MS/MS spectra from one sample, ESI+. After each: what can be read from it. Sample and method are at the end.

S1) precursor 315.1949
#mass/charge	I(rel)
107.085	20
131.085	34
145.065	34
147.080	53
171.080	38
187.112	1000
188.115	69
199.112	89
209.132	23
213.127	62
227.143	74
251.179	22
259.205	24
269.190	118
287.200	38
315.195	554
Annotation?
1,4a-dimethyl-9-oxo-7-propan-2-yl-3,4,10,10a-tetrahydro-2H-phenanthrene-1-carboxylic acid, C20H26O3, [M+H]+, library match (level 2). SMILES c1(C(C)C)ccc2c(c1)C(=O)CC1C(C)(C(=O)O)CCCC21C. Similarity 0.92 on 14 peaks. RT 6.1 min.
Peak formulas, by exact mass: m/z 131.085 C10H11+; m/z 145.065 C10H9O+; m/z 147.080 C10H11O+; m/z 171.080 C12H11O+; m/z 187.112 C13H15O+; m/z 199.112 C14H15O+; m/z 209.132 C16H17+; m/z 213.127 C15H17O+; m/z 227.143 C16H19O+ (C4H8O2 lost); m/z 251.179 C19H23+ (CH2O2 + H2O lost); m/z 269.190 C19H25O+ (CH2O2 lost); m/z 315.195 C20H27O3+ (precursor)

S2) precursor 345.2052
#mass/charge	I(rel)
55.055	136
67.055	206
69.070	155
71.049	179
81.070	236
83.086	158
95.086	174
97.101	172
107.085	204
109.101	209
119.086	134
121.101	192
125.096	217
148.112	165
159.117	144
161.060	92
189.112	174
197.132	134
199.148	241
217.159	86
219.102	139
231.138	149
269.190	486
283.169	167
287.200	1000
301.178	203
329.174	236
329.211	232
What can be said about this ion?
The ion is C21H29O4+. (p = 0.96). RT 6.1 min.
Peak formulas, by exact mass: m/z 55.055 C4H7+; m/z 67.055 C5H7+; m/z 69.070 C5H9+; m/z 71.049 C4H7O+; m/z 81.070 C6H9+; m/z 83.086 C6H11+; m/z 95.086 C7H11+; m/z 97.101 C7H13+; m/z 107.085 C8H11+; m/z 109.101 C8H13+; m/z 119.086 C9H11+; m/z 121.101 C9H13+; m/z 125.096 C8H13O+; m/z 159.117 C12H15+; m/z 161.060 C10H9O2+; m/z 189.112 C9H17O4+; m/z 197.132 C15H17+; m/z 199.148 C15H19+; m/z 217.159 C15H21O+; m/z 219.102 C13H15O3+; m/z 231.138 C15H19O2+; m/z 269.190 C19H25O+ (C2H4O3 lost); m/z 283.169 C19H23O2+ (C2H6O2 lost); m/z 287.200 C19H27O2+ (C2H2O2 lost); m/z 329.174 C20H25O4+ (CH4 lost)

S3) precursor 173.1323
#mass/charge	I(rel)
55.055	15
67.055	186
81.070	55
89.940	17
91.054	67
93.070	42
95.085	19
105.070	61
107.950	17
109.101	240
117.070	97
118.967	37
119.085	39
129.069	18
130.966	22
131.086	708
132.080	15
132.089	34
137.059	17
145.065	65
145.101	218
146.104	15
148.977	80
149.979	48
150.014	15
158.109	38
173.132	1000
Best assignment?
The ion is C13H17+. (p = 1.00). RT 6.2 min.
Peak formulas, by exact mass: m/z 67.055 C5H7+; m/z 81.070 C6H9+ (C7H8 lost); m/z 91.054 C7H7+ (C6H10 lost); m/z 93.070 C7H9+ (C6H8 lost); m/z 105.070 C8H9+ (C5H8 lost); m/z 109.101 C8H13+ (C5H4 lost); m/z 117.070 C9H9+ (C4H8 lost); m/z 119.085 C9H11+ (C4H6 lost); m/z 131.086 C10H11+ (C3H6 lost); m/z 145.101 C11H13+ (C2H4 lost); m/z 173.132 C13H17+ (precursor)
Ranked candidates: 1,1,6-Trimethyl-1,2-dihydronaphthalene, Cc1ccc2c(c1)C=CCC2(C)C as [M+H]+: 0.19; 4,6,7-trimethyl-1,2,3,4-tetrahydronaphthalen-1-ol, Cc1cc2c(cc1C)C(O)CCC2C as [M+H-H2O]+: 0.09; 2,2,4,7-tetramethyl-1,3-dihydroinden-1-ol, Cc1ccc(C)c2c1CC(C)(C)C2O as [M+H-H2O]+: 0.05; none of these: 0.67

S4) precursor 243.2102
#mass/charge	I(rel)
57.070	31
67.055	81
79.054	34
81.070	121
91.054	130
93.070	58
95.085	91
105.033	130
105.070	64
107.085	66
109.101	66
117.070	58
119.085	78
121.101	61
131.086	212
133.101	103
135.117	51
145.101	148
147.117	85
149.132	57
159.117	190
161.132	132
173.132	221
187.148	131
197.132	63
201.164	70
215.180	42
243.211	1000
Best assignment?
The ion is C18H27+. (p = 1.00). RT 6.3 min.
Peak formulas, by exact mass: m/z 57.070 C4H9+; m/z 67.055 C5H7+; m/z 79.054 C6H7+; m/z 81.070 C6H9+; m/z 91.054 C7H7+; m/z 93.070 C7H9+; m/z 95.085 C7H11+; m/z 105.070 C8H9+; m/z 107.085 C8H11+; m/z 109.101 C8H13+; m/z 117.070 C9H9+; m/z 119.085 C9H11+; m/z 121.101 C9H13+; m/z 131.086 C10H11+; m/z 133.101 C10H13+; m/z 135.117 C10H15+; m/z 145.101 C11H13+ (C7H14 lost); m/z 147.117 C11H15+ (C7H12 lost); m/z 149.132 C11H17+ (C7H10 lost); m/z 159.117 C12H15+ (C6H12 lost); m/z 161.132 C12H17+ (C6H10 lost); m/z 173.132 C13H17+ (C5H10 lost); m/z 187.148 C14H19+ (C4H8 lost); m/z 201.164 C15H21+ (C3H6 lost); m/z 215.180 C16H23+ (C2H4 lost); m/z 243.211 C18H27+ (precursor)
Ranked candidates for C18H28O [M+H-H2O]+: CCC=CCC=CCC=CC=CC(O)CC=CCC (in silico): 0.04; CCC=CCC=CC=CC(O)CC=CCC=CCC (in silico): 0.03; CCC=CCC=CCC=CCC=CC=CC(O)CC (in silico): 0.03; none of these: 0.90

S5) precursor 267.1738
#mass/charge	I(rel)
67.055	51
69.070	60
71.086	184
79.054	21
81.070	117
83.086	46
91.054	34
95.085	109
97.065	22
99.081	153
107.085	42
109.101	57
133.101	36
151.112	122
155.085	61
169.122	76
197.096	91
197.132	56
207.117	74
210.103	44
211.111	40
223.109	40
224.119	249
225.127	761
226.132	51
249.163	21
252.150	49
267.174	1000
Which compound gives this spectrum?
The ion is C19H23O+. (p = 0.98). RT 6.3 min.
Peak formulas, by exact mass: m/z 67.055 C5H7+; m/z 69.070 C5H9+; m/z 71.086 C5H11+; m/z 81.070 C6H9+; m/z 83.086 C6H11+; m/z 91.054 C7H7+; m/z 95.085 C7H11+; m/z 99.081 C6H11O+; m/z 107.085 C8H11+; m/z 109.101 C8H13+; m/z 133.101 C10H13+; m/z 151.112 C10H15O+; m/z 155.085 C12H11+; m/z 197.096 C14H13O+ (C5H10 lost); m/z 197.132 C15H17+ (C4H6O lost); m/z 207.117 C16H15+ (C3H8O lost); m/z 211.111 C15H15O+ (C4H8 lost); m/z 224.119 C16H16O+•; m/z 225.127 C16H17O+ (C3H6 lost); m/z 267.174 C19H23O+ (precursor)

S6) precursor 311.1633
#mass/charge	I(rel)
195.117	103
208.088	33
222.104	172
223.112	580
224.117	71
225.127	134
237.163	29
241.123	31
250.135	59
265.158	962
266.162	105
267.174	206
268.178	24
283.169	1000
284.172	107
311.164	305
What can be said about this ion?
The ion is C20H23O3+. (p = 0.97). RT 6.4 min.
Peak formulas, by exact mass: m/z 195.117 C15H15+; m/z 222.104 C16H14O+•; m/z 223.112 C16H15O+ (C4H8O2 lost); m/z 225.127 C16H17O+ (C4H6O2 lost); m/z 265.158 C19H21O+ (CH2O2 lost); m/z 267.174 C19H23O+ (CO2 lost); m/z 283.169 C19H23O2+ (CO lost); m/z 311.164 C20H23O3+ (precursor)

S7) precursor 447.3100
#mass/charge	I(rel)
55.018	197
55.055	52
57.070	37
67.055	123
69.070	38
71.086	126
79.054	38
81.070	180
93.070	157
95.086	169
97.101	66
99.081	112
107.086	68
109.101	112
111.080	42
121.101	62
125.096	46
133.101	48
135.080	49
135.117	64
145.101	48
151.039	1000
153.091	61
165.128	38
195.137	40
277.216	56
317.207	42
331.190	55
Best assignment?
Best ion formula, uncertain: C27H43O5+. (p = 0.57). RT 6.4 min.
Peak formulas, by exact mass: m/z 55.018 C3H3O+; m/z 55.055 C4H7+; m/z 67.055 C5H7+; m/z 71.086 C5H11+; m/z 81.070 C6H9+; m/z 93.070 C7H9+; m/z 95.086 C7H11+; m/z 97.101 C7H13+; m/z 99.081 C6H11O+; m/z 107.086 C8H11+; m/z 109.101 C8H13+; m/z 111.080 C7H11O+; m/z 121.101 C9H13+; m/z 125.096 C8H13O+; m/z 133.101 C10H13+; m/z 135.080 C9H11O+; m/z 135.117 C10H15+; m/z 145.101 C11H13+; m/z 151.039 C8H7O3+; m/z 153.091 C9H13O2+; m/z 195.137 C12H19O2+; m/z 277.216 C18H29O2+; m/z 331.190 C20H27O4+

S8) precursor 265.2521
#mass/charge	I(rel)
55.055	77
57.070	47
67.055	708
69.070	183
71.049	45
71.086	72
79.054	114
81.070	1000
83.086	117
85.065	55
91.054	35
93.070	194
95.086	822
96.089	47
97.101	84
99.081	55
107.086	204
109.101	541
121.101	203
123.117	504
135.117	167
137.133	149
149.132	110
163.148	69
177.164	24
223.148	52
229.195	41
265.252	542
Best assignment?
The ion is C18H33O+. (p = 1.00). RT 6.4 min.
Peak formulas, by exact mass: m/z 55.055 C4H7+; m/z 57.070 C4H9+; m/z 67.055 C5H7+; m/z 69.070 C5H9+; m/z 71.049 C4H7O+; m/z 71.086 C5H11+; m/z 79.054 C6H7+; m/z 81.070 C6H9+; m/z 83.086 C6H11+; m/z 85.065 C5H9O+; m/z 93.070 C7H9+; m/z 95.086 C7H11+; m/z 97.101 C7H13+; m/z 99.081 C6H11O+; m/z 107.086 C8H11+; m/z 109.101 C8H13+; m/z 121.101 C9H13+; m/z 123.117 C9H15+; m/z 135.117 C10H15+; m/z 137.133 C10H17+; m/z 149.132 C11H17+; m/z 163.148 C12H19+; m/z 265.252 C18H33O+ (precursor)

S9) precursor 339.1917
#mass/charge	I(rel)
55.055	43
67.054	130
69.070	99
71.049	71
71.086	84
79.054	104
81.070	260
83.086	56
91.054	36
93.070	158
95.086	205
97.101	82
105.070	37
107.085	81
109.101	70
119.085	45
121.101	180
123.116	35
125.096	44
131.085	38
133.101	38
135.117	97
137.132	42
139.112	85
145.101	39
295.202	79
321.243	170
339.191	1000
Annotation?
Best ion formula, uncertain: C20H28NaO3+. (p = 0.81). RT 6.5 min.
Peak formulas, by exact mass: m/z 55.055 C4H7+; m/z 67.054 C5H7+; m/z 69.070 C5H9+; m/z 71.049 C4H7O+; m/z 71.086 C5H11+; m/z 79.054 C6H7+; m/z 81.070 C6H9+; m/z 83.086 C6H11+; m/z 91.054 C7H7+; m/z 93.070 C7H9+; m/z 95.086 C7H11+; m/z 97.101 C7H13+; m/z 105.070 C8H9+; m/z 107.085 C8H11+; m/z 109.101 C8H13+; m/z 119.085 C9H11+; m/z 121.101 C9H13+; m/z 123.116 C9H15+; m/z 125.096 C8H13O+; m/z 131.085 C10H11+; m/z 133.101 C10H13+; m/z 135.117 C10H15+; m/z 137.132 C10H17+; m/z 139.112 C9H15O+; m/z 145.101 C11H13+; m/z 295.202 C19H28NaO+ (CO2 lost); m/z 339.191 C20H28NaO3+ (precursor)

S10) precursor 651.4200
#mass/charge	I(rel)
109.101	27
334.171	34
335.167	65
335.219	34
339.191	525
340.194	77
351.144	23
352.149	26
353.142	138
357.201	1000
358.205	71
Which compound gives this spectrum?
No confident match or formula. RT 6.5 min.

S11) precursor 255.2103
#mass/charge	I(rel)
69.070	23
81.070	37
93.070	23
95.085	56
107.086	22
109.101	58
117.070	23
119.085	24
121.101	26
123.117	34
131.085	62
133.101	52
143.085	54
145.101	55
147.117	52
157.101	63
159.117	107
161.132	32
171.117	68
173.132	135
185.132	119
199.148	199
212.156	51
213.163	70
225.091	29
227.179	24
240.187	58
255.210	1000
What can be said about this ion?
The ion is C19H27+. (p = 1.00). RT 6.5 min.
Peak formulas, by exact mass: m/z 69.070 C5H9+; m/z 81.070 C6H9+; m/z 93.070 C7H9+; m/z 95.085 C7H11+; m/z 107.086 C8H11+; m/z 109.101 C8H13+; m/z 117.070 C9H9+; m/z 119.085 C9H11+; m/z 121.101 C9H13+; m/z 123.117 C9H15+; m/z 131.085 C10H11+; m/z 133.101 C10H13+; m/z 143.085 C11H11+; m/z 145.101 C11H13+; m/z 147.117 C11H15+; m/z 157.101 C12H13+ (C7H14 lost); m/z 159.117 C12H15+ (C7H12 lost); m/z 161.132 C12H17+ (C7H10 lost); m/z 171.117 C13H15+ (C6H12 lost); m/z 173.132 C13H17+ (C6H10 lost); m/z 185.132 C14H17+ (C5H10 lost); m/z 199.148 C15H19+ (C4H8 lost); m/z 212.156 C16H20+•; m/z 213.163 C16H21+ (C3H6 lost); m/z 227.179 C17H23+ (C2H4 lost); m/z 240.187 C18H24+•; m/z 255.210 C19H27+ (precursor)

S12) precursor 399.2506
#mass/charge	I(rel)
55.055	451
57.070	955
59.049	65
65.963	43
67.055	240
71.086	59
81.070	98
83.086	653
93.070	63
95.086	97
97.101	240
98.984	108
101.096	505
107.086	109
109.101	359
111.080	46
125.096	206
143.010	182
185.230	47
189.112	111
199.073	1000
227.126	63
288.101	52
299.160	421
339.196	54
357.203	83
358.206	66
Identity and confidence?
C18H39O7P, seen as [M+H]+; assigned to Tri(butoxyethyl)phosphate, CCCCOCCOP(=O)(OCCOCCCC)OCCOCCCC. Class: Organic phosphoric acids and derivatives. (p = 0.93). RT 6.6 min.
Peak formulas, by exact mass: m/z 55.055 C4H7+; m/z 57.070 C4H9+ (*CCCC); m/z 59.049 C3H7O+; m/z 67.055 C5H7+; m/z 71.086 C5H11+; m/z 81.070 C6H9+; m/z 83.086 C6H11+; m/z 93.070 C7H9+; m/z 95.086 C7H11+; m/z 97.101 C7H13+; m/z 98.984 H4O4P+; m/z 101.096 C6H13O+ (*CCOCCCC); m/z 107.086 C8H11+; m/z 109.101 C8H13+; m/z 111.080 C7H11O+; m/z 125.096 C8H13O+; m/z 143.010 C2H8O5P+; m/z 189.112 C9H17O4+; m/z 199.073 C6H16O5P+; m/z 357.203 C15H34O7P+ (C3H6 lost)
Ranked candidates for C18H39O7P [M+H]+: Tri(butoxyethyl)phosphate, CCCCOCCOP(=O)(OCCOCCCC)OCCOCCCC: 0.93; none of these: 0.07

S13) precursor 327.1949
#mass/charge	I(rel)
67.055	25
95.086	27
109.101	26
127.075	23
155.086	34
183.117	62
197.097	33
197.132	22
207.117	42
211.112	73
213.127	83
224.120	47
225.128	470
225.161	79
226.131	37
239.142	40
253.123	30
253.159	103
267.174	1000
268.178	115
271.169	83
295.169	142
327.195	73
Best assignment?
C21H27O3+; most likely C21H26O3 as [M+H]+. No structure assigned. (p = 0.71). RT 6.7 min.
Peak formulas, by exact mass: m/z 183.117 C14H15+; m/z 207.117 C16H15+; m/z 211.112 C15H15O+; m/z 213.127 C15H17O+; m/z 225.128 C16H17O+; m/z 239.142 C17H19O+ (C4H8O2 lost); m/z 253.159 C18H21O+ (C3H6O2 lost); m/z 267.174 C19H23O+ (C2H4O2 lost); m/z 271.169 C18H23O2+ (C3H4O lost); m/z 295.169 C20H23O2+ (CH4O lost); m/z 327.195 C21H27O3+ (precursor)
Ranked candidates: COC(=O)C1(C)CCCC2(C)C1=CC(=O)c1cc(C(C)C)ccc12 as [M+H]+: 0.44; COC(=O)C1(C)CCCC2(C)c3ccc(C(C)C)cc3C(=O)C(O)C12 as [M+H-H2O]+: 0.16; none of these: 0.40

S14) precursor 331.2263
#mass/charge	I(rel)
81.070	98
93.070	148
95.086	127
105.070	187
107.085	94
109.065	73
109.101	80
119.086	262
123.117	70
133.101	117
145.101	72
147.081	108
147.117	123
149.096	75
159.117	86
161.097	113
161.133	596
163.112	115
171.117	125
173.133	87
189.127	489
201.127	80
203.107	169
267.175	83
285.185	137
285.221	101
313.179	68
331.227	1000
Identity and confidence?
The ion is C21H31O3+. (p = 1.00). RT 6.7 min.
Peak formulas, by exact mass: m/z 81.070 C6H9+; m/z 93.070 C7H9+; m/z 95.086 C7H11+; m/z 105.070 C8H9+; m/z 107.085 C8H11+; m/z 109.065 C7H9O+; m/z 109.101 C8H13+; m/z 119.086 C9H11+; m/z 123.117 C9H15+; m/z 133.101 C10H13+; m/z 145.101 C11H13+; m/z 147.081 C10H11O+; m/z 147.117 C11H15+; m/z 149.096 C10H13O+; m/z 159.117 C12H15+; m/z 161.097 C11H13O+; m/z 161.133 C12H17+; m/z 163.112 C11H15O+; m/z 171.117 C13H15+; m/z 173.133 C13H17+; m/z 189.127 C13H17O+; m/z 201.127 C14H17O+; m/z 203.107 C13H15O2+; m/z 267.175 C19H23O+ (C2H8O2 lost); m/z 285.185 C19H25O2+ (C2H6O lost); m/z 285.221 C20H29O+ (CH2O2 lost); m/z 331.227 C21H31O3+ (precursor)

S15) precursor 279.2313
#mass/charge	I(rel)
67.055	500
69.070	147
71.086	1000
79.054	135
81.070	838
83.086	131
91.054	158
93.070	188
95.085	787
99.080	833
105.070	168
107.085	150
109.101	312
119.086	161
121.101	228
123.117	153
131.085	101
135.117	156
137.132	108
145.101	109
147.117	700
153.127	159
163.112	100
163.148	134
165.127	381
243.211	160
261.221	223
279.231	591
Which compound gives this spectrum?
The ion is C18H31O2+. (p = 1.00). RT 6.8 min.
Peak formulas, by exact mass: m/z 67.055 C5H7+; m/z 69.070 C5H9+; m/z 71.086 C5H11+; m/z 79.054 C6H7+; m/z 81.070 C6H9+; m/z 83.086 C6H11+; m/z 91.054 C7H7+; m/z 93.070 C7H9+; m/z 95.085 C7H11+; m/z 99.080 C6H11O+; m/z 105.070 C8H9+; m/z 107.085 C8H11+; m/z 109.101 C8H13+; m/z 119.086 C9H11+; m/z 121.101 C9H13+; m/z 123.117 C9H15+; m/z 131.085 C10H11+; m/z 135.117 C10H15+; m/z 137.132 C10H17+; m/z 145.101 C11H13+; m/z 147.117 C11H15+; m/z 153.127 C10H17O+; m/z 163.112 C11H15O+; m/z 163.148 C12H19+; m/z 165.127 C11H17O+; m/z 243.211 C18H27+ (2 H2O lost); m/z 261.221 C18H29O+ (H2O lost); m/z 279.231 C18H31O2+ (precursor)

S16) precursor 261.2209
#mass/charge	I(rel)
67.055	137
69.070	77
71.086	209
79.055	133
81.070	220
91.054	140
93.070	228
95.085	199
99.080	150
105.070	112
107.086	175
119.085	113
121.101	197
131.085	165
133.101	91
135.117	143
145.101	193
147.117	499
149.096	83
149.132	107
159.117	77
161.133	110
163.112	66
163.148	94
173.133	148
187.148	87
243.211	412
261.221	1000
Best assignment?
The ion is C18H29O+. (p = 1.00) Co-elutes with S15, which gives this ion as a fragment: possibly formed in the source. RT 6.8 min.
Peak formulas, by exact mass: m/z 67.055 C5H7+; m/z 69.070 C5H9+; m/z 71.086 C5H11+; m/z 79.055 C6H7+; m/z 81.070 C6H9+; m/z 91.054 C7H7+; m/z 93.070 C7H9+; m/z 95.085 C7H11+; m/z 99.080 C6H11O+; m/z 105.070 C8H9+; m/z 107.086 C8H11+; m/z 119.085 C9H11+; m/z 121.101 C9H13+; m/z 131.085 C10H11+; m/z 133.101 C10H13+; m/z 135.117 C10H15+; m/z 145.101 C11H13+; m/z 147.117 C11H15+; m/z 149.096 C10H13O+; m/z 149.132 C11H17+; m/z 159.117 C12H15+; m/z 161.133 C12H17+; m/z 163.112 C11H15O+ (C7H14 lost); m/z 163.148 C12H19+ (C6H10O lost); m/z 173.133 C13H17+ (C5H12O lost); m/z 187.148 C14H19+ (C4H10O lost); m/z 243.211 C18H27+ (H2O lost); m/z 261.221 C18H29O+ (precursor)

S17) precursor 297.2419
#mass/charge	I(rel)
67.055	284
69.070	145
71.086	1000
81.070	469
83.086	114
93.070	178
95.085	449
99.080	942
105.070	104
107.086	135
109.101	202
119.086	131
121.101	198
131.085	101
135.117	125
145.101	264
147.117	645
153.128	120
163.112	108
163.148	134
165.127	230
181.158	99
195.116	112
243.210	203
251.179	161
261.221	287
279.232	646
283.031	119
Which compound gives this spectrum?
The ion is C18H33O3+. (p = 1.00). RT 6.8 min.
Peak formulas, by exact mass: m/z 67.055 C5H7+; m/z 69.070 C5H9+; m/z 71.086 C5H11+; m/z 81.070 C6H9+; m/z 83.086 C6H11+; m/z 93.070 C7H9+; m/z 95.085 C7H11+; m/z 99.080 C6H11O+; m/z 105.070 C8H9+; m/z 107.086 C8H11+; m/z 109.101 C8H13+; m/z 119.086 C9H11+; m/z 121.101 C9H13+; m/z 131.085 C10H11+; m/z 135.117 C10H15+; m/z 145.101 C11H13+; m/z 147.117 C11H15+; m/z 153.128 C10H17O+; m/z 163.112 C11H15O+; m/z 163.148 C12H19+; m/z 165.127 C11H17O+; m/z 181.158 C12H21O+; m/z 243.210 C18H27+ (3 H2O lost); m/z 261.221 C18H29O+ (2 H2O lost); m/z 279.232 C18H31O2+ (H2O lost)

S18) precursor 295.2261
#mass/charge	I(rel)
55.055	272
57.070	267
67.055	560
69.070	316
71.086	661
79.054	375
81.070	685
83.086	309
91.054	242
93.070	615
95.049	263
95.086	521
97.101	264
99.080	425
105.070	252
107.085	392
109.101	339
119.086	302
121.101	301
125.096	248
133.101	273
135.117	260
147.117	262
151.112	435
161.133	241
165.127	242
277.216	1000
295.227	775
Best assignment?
The ion is C18H31O3+. (p = 1.00). RT 6.8 min.
Peak formulas, by exact mass: m/z 55.055 C4H7+; m/z 57.070 C4H9+; m/z 67.055 C5H7+; m/z 69.070 C5H9+; m/z 71.086 C5H11+; m/z 79.054 C6H7+; m/z 81.070 C6H9+; m/z 83.086 C6H11+; m/z 91.054 C7H7+; m/z 93.070 C7H9+; m/z 95.049 C6H7O+; m/z 95.086 C7H11+; m/z 97.101 C7H13+; m/z 99.080 C6H11O+; m/z 105.070 C8H9+; m/z 107.085 C8H11+; m/z 109.101 C8H13+; m/z 119.086 C9H11+; m/z 121.101 C9H13+; m/z 125.096 C8H13O+; m/z 133.101 C10H13+; m/z 135.117 C10H15+; m/z 147.117 C11H15+; m/z 151.112 C10H15O+; m/z 161.133 C12H17+; m/z 165.127 C11H17O+; m/z 277.216 C18H29O2+ (H2O lost); m/z 295.227 C18H31O3+ (precursor)

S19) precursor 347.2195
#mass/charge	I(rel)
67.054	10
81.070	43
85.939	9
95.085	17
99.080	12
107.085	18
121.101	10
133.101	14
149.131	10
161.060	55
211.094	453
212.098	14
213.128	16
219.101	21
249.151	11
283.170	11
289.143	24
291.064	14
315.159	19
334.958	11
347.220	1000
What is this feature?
No annotation. RT 6.8 min.

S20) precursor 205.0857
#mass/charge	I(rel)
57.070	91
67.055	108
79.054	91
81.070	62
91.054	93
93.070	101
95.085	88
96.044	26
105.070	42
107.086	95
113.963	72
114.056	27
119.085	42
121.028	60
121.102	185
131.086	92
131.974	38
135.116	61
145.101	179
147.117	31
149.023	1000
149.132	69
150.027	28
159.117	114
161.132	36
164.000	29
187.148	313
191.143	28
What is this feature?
The ion is C12H13O3+. (p = 1.00). RT 6.8 min.
Peak formulas, by exact mass: m/z 57.070 C4H9+; m/z 67.055 C5H7+; m/z 79.054 C6H7+; m/z 81.070 C6H9+; m/z 91.054 C7H7+; m/z 93.070 C7H9+; m/z 105.070 C8H9+; m/z 107.086 C8H11+ (C4H2O3 lost); m/z 119.085 C9H11+ (C3H2O3 lost); m/z 121.028 C7H5O2+ (C5H8O lost); m/z 121.102 C9H13+ (C3O3 lost); m/z 131.086 C10H11+ (C2H2O3 lost); m/z 149.023 C8H5O3+ (C4H8 lost)

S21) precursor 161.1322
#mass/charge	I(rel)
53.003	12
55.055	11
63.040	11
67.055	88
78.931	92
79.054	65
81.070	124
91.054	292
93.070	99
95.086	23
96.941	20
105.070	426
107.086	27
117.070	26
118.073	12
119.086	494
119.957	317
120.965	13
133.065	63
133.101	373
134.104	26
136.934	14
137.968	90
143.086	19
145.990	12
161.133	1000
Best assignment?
The ion is C12H17+. (p = 1.00). RT 6.8 min.
Peak formulas, by exact mass: m/z 67.055 C5H7+ (C7H10 lost); m/z 79.054 C6H7+ (C6H10 lost); m/z 81.070 C6H9+ (C6H8 lost); m/z 91.054 C7H7+ (C5H10 lost); m/z 93.070 C7H9+ (C5H8 lost); m/z 95.086 C7H11+ (C5H6 lost); m/z 105.070 C8H9+ (C4H8 lost); m/z 107.086 C8H11+ (C4H6 lost); m/z 117.070 C9H9+ (C3H8 lost); m/z 119.086 C9H11+ (C3H6 lost); m/z 133.101 C10H13+ (C2H4 lost); m/z 161.133 C12H17+ (precursor)
Ranked candidates for C12H18O [M+H-H2O]+: CC1(C)C2CC=C(C3(O)CC3)C1C2: 0.06; 2-ethenyl-6-ethylidenebicyclo[2.2.2]octan-2-ol, C=CC1(O)CC2CCC1C(=CC)C2: 0.06; none of these: 0.88

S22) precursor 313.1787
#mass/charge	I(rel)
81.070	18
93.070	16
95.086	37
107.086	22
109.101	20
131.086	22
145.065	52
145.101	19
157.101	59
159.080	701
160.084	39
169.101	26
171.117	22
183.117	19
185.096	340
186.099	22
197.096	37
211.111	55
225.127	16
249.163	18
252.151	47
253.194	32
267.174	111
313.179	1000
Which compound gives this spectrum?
The ion is C20H25O3+. Class: Prenol lipids. (p = 1.00). RT 6.9 min.
Peak formulas, by exact mass: m/z 95.086 C7H11+; m/z 145.065 C10H9O+; m/z 157.101 C12H13+; m/z 159.080 C11H11O+; m/z 185.096 C13H13O+; m/z 197.096 C14H13O+; m/z 211.111 C15H15O+; m/z 267.174 C19H23O+ (CH2O2 lost); m/z 313.179 C20H25O3+ (precursor)

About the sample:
Mass spectrometer: Q Exactive
Preparation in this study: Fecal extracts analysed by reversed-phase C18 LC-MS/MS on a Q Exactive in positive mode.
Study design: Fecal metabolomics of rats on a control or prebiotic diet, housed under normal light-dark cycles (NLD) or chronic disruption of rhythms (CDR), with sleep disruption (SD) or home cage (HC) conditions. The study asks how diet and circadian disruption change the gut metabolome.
Run type: medium control
Project: ONR Primary - Rat - fecal
Keywords: ONR, Stool, metabolomics, sleep, GNPS
MassIVE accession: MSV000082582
